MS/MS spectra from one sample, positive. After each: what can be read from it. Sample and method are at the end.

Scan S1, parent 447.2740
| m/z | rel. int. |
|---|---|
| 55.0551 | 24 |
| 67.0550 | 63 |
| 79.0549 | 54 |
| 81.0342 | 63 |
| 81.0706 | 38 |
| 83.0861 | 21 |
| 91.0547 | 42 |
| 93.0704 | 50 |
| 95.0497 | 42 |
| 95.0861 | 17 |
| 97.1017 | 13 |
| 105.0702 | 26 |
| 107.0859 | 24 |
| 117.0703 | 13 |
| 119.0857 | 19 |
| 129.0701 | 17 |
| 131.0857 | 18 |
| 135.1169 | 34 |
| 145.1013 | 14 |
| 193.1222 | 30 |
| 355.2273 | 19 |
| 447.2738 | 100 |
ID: Composition C26H39O6+; not identified further. CE 27.5.
Annotated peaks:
  447.2738: C26H39O6+ precursor
  355.2273: C23H31O3+ (loss of C3H8O3)
  193.1222: C12H17O2+
  145.1013: C11H13+
  135.1169: C10H15+
  131.0857: C10H11+
  129.0701: C10H9+
  119.0857: C9H11+
  117.0703: C9H9+
  107.0859: C8H11+
  105.0702: C8H9+
  97.1017: C7H13+
  95.0861: C7H11+
  95.0497: C6H7O+
  93.0704: C7H9+
  91.0547: C7H7+
  83.0861: C6H11+
  81.0706: C6H9+
  81.0342: C5H5O+
  79.0549: C6H7+
  67.0550: C5H7+
  55.0551: C4H7+

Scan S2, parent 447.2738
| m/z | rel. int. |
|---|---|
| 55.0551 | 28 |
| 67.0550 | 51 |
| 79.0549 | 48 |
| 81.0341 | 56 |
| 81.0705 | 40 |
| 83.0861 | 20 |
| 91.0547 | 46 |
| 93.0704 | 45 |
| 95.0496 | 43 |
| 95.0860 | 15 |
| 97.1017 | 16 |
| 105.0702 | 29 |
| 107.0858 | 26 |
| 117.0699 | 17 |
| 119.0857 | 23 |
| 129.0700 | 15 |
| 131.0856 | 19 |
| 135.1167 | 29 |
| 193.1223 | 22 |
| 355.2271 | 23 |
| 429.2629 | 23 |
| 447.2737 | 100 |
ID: Composition C26H39O6+; not identified further. CE 27.5.
Annotated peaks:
  447.2737: C26H39O6+ precursor
  429.2629: C26H37O5+ (loss of H2O)
  355.2271: C23H31O3+ (loss of C3H8O3)
  193.1223: C12H17O2+
  135.1167: C10H15+
  131.0856: C10H11+
  129.0700: C10H9+
  119.0857: C9H11+
  117.0699: C9H9+
  107.0858: C8H11+
  105.0702: C8H9+
  97.1017: C7H13+
  95.0860: C7H11+
  95.0496: C6H7O+
  93.0704: C7H9+
  91.0547: C7H7+
  83.0861: C6H11+
  81.0705: C6H9+
  81.0341: C5H5O+
  79.0549: C6H7+
  67.0550: C5H7+
  55.0551: C4H7+

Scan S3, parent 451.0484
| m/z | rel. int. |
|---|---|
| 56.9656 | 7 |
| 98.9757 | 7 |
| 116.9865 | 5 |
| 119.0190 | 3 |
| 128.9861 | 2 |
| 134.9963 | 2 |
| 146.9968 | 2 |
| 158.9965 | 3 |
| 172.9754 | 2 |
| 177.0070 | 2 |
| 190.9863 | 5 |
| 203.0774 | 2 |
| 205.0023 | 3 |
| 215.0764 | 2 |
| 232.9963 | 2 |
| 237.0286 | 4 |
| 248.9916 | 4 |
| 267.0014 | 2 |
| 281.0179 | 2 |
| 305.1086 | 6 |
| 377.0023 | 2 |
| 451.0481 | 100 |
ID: Unassigned. CE 27.5.

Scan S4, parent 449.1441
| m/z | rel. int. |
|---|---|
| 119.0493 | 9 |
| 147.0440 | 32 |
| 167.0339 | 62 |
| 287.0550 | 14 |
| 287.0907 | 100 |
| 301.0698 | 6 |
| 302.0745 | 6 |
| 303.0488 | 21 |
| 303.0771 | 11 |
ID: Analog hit: naringenin-7-O-glucoside | O=C1CC(c2ccc(O)cc2)Oc2cc(OC3OC(CO)C(O)C(O)C3O)cc(O)c21 | [M+H]+ | delta +14.0157 | +CH2. (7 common, 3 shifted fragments) Formula C22H24O10, [M+H]+. Probably one more CH2 (methylated form or homolog); the site is not known. The scaffold is a hypothesis. CE 27.5.
Annotated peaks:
  287.0907: C16H15O5+
  167.0339: C8H7O4+
  147.0440: C9H7O2+
  119.0493: C8H7O+

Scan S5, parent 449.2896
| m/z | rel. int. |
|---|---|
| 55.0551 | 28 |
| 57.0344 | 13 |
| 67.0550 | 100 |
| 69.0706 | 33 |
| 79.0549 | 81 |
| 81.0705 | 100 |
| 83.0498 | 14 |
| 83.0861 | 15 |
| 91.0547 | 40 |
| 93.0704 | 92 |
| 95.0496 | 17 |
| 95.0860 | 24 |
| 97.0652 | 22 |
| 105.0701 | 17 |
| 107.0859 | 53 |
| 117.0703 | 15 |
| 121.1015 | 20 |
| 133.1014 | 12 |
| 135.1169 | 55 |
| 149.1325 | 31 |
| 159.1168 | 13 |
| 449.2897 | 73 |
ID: Composition C26H41O6+; not identified further. CE 27.5.
Annotated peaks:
  449.2897: C26H41O6+ precursor
  159.1168: C12H15+
  149.1325: C11H17+
  135.1169: C10H15+
  133.1014: C10H13+
  121.1015: C9H13+
  117.0703: C9H9+
  107.0859: C8H11+
  105.0701: C8H9+
  97.0652: C6H9O+
  95.0860: C7H11+
  95.0496: C6H7O+
  93.0704: C7H9+
  91.0547: C7H7+
  83.0861: C6H11+
  83.0498: C5H7O+
  81.0705: C6H9+
  79.0549: C6H7+
  69.0706: C5H9+
  67.0550: C5H7+
  57.0344: C3H5O+
  55.0551: C4H7+

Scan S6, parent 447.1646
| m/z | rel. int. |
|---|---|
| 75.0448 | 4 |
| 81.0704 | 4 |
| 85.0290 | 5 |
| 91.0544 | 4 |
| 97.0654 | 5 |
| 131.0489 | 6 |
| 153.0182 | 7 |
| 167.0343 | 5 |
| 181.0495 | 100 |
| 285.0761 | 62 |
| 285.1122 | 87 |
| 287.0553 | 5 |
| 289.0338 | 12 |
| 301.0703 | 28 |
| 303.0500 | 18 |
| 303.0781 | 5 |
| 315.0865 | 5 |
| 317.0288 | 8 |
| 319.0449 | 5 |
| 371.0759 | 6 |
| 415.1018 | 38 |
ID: Likely formula C23H26O9 ([M+H]+, ion C23H27O9+). CE 27.5.
Annotated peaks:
  319.0449: C15H11O8+
  317.0288: C15H9O8+
  315.0865: C17H15O6+
  303.0500: C15H11O7+
  301.0703: C16H13O6+
  289.0338: C14H9O7+
  287.0553: C15H11O6+
  285.1122: C17H17O4+
  285.0761: C16H13O5+
  181.0495: C9H9O4+
  167.0343: C8H7O4+
  153.0182: C7H5O4+
  131.0489: C9H7O+
  97.0654: C6H9O+
  91.0544: C7H7+
  85.0290: C4H5O2+
  81.0704: C6H9+
  75.0448: C3H7O2+

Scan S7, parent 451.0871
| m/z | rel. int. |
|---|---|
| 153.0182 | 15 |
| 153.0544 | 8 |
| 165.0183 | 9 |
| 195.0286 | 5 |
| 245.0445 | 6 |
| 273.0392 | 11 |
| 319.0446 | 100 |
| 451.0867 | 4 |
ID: [M+H]+ of C20H18O12. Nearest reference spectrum Myricetin-3-O-xyloside, O=c1c(OC2OCC(O)C(O)C2O)c(-c2cc(O)c(O)c(O)c2)oc2cc(O)cc(O)c12; the fit is partial, so an isomer is as likely. (Flavonoids). CE 27.5.
Annotated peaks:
  451.0867: C20H19O12+ precursor
  319.0446: C15H11O8+
  273.0392: C14H9O6+
  245.0445: C13H9O5+
  165.0183: C8H5O4+
  153.0182: C7H5O4+

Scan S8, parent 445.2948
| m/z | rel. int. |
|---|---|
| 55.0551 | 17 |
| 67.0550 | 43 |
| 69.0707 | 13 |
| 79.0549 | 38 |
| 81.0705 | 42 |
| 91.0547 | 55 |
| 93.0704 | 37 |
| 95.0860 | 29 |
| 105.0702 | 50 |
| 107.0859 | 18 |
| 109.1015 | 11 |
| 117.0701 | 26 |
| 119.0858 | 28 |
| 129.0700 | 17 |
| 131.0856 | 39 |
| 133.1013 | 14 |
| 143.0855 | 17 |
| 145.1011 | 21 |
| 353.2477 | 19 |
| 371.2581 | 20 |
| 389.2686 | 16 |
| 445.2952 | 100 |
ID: Composition C27H41O5+; not identified further. CE 27.5.
Annotated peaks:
  445.2952: C27H41O5+ precursor
  389.2686: C24H37O4+ (loss of C3H4O)
  371.2581: C24H35O3+ (loss of C3H6O2)
  353.2477: C24H33O2+ (loss of C3H8O3)
  145.1011: C11H13+
  143.0855: C11H11+
  133.1013: C10H13+
  131.0856: C10H11+
  129.0700: C10H9+
  119.0858: C9H11+
  117.0701: C9H9+
  109.1015: C8H13+
  107.0859: C8H11+
  105.0702: C8H9+
  95.0860: C7H11+
  93.0704: C7H9+
  91.0547: C7H7+
  81.0705: C6H9+
  79.0549: C6H7+
  69.0707: C5H9+
  67.0550: C5H7+
  55.0551: C4H7+

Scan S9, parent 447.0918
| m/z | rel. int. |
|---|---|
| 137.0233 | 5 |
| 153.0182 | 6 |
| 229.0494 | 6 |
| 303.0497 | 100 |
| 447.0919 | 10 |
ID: Composition C21H19O11+; not identified further. Class: Flavonoids. CE 27.5.
Annotated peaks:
  447.0919: C21H19O11+ precursor
  303.0497: C15H11O7+
  229.0494: C13H9O4+
  153.0182: C7H5O4+
  137.0233: C7H5O3+

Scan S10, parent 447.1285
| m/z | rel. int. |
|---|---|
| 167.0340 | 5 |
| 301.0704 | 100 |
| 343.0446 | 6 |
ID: Likely formula C22H22O10 ([M+H]+, ion C22H23O10+). Class: Flavonoids. CE 27.5.
Ranked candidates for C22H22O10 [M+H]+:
  21% Cc1c(OC2OC(C)C(O)C(O)C2O)cc(O)c2c(=O)c(O)c(-c3ccc(O)cc3)oc12 (in silico)
  3% Cc1c(OC2OC(C)C(O)C(O)C2O)cc2oc(-c3ccc(O)cc3)c(O)c(=O)c2c1O (in silico)
  76% none of these
Annotated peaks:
  343.0446: C17H11O8+
  301.0704: C16H13O6+
  167.0340: C8H7O4+

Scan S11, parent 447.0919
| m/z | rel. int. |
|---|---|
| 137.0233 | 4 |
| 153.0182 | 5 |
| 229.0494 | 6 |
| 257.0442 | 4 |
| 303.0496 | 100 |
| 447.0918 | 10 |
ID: Composition C21H19O11+; not identified further. Class: Flavonoids. CE 27.5.
Annotated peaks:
  447.0918: C21H19O11+ precursor
  303.0496: C15H11O7+
  257.0442: C14H9O5+
  229.0494: C13H9O4+
  153.0182: C7H5O4+
  137.0233: C7H5O3+

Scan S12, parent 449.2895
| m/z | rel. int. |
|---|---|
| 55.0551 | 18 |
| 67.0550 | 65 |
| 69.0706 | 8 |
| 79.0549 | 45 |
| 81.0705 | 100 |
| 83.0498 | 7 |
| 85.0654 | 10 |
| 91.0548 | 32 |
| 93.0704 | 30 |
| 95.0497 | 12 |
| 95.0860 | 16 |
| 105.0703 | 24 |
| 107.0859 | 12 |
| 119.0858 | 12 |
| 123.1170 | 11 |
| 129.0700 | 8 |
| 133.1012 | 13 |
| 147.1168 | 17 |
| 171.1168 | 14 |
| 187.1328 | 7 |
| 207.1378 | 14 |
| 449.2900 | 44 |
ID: Composition C26H41O6+; not identified further. CE 27.5.
Annotated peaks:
  449.2900: C26H41O6+ precursor
  207.1378: C13H19O2+
  187.1328: C10H19O3+
  171.1168: C13H15+
  147.1168: C11H15+
  133.1012: C10H13+
  129.0700: C10H9+
  123.1170: C9H15+
  119.0858: C9H11+
  107.0859: C8H11+
  105.0703: C8H9+
  95.0860: C7H11+
  95.0497: C6H7O+
  93.0704: C7H9+
  91.0548: C7H7+
  85.0654: C5H9O+
  83.0498: C5H7O+
  81.0705: C6H9+
  79.0549: C6H7+
  69.0706: C5H9+
  67.0550: C5H7+
  55.0551: C4H7+

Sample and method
Species named by the depositors: Cheniella glauca
Mass spectrometer: Q Exactive
Data set: Reference metabolome of Cheniella glauca, several tissues, redundant spectra removed
